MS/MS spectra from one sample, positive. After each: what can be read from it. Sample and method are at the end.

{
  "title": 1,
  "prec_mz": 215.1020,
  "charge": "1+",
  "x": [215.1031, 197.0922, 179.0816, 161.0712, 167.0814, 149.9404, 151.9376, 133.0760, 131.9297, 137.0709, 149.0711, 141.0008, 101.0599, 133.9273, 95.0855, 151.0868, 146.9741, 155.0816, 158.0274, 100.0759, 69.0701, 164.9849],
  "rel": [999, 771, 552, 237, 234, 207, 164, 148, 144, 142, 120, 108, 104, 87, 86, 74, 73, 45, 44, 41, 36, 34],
  "assignment": ["precursor", "C9H13N2O3+ (loss of H2O)", "C9H11N2O2+ (loss of 2 H2O)", "C9H9N2O+ (loss of 3 H2O)", "C8H11N2O2+ (loss of CH4O2)", "", "", "C8H9N2+ (loss of CH6O4)", "", "C7H9N2O+ (loss of C2H6O3)", "C8H9N2O+ (loss of CH6O3)", "", "C5H9O2+", "", "C7H11+", "C8H11N2O+ (loss of CH2O2 + H2O)", "", "C7H11N2O2+ (loss of C2H4O2)", "", "C5H10NO+", "C5H9+", ""]
}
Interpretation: Ion C9H15N2O4+, likely [M+H]+ of C9H14N2O4; structure open. Elutes at 1.6 min.

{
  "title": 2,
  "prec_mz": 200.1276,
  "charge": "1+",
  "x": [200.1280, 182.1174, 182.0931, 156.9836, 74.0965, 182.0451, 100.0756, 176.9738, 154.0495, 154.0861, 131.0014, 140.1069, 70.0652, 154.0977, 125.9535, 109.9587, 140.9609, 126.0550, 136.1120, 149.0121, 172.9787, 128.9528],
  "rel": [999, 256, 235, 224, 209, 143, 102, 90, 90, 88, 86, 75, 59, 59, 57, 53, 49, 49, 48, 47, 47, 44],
  "assignment": ["precursor", "C10H16NO2+ (loss of H2O)", "C10H14O3+•", "", "C4H12N+", "", "C5H10NO+", "", "", "C8H12NO2+ (loss of C2H6O)", "", "C8H14NO+ (loss of C2H4O2)", "C4H8N+", "", "", "", "", "C6H8NO2+ (loss of C4H10O)", "C9H14N+ (loss of CH2O2 + H2O)", "", "", ""]
}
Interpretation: Ion formula C10H18NO3+; adduct and structure open. Elutes at 0.8 min.

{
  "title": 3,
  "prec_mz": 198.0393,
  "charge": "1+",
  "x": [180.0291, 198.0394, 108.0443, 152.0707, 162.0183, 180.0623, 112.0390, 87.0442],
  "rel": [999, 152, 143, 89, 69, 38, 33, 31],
  "assignment": ["C8H6NO4+ (loss of H2O)", "precursor", "C6H6NO+ (loss of C2H2O4)", "", "", "", "", ""]
}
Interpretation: Ion C8H8NO5+, likely [M+H]+ of C8H7NO5; structure open. Elutes at 1.6 min.
Possible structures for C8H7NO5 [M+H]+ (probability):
16% 2-amino-5-hydroxybenzene-1,3-dicarboxylic acid, Nc1c(C(=O)O)cc(O)cc1C(=O)O
5% Ichiba acid, Cc1ncc(C(=O)O)c(C(=O)O)c1O
79% something else

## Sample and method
Organism: Equus quagga boehmi
Instrument: Q Exactive
Method: LC-MS/MS, Q Exactive, DDA
Material: feces
Extract: 50% methanol
Data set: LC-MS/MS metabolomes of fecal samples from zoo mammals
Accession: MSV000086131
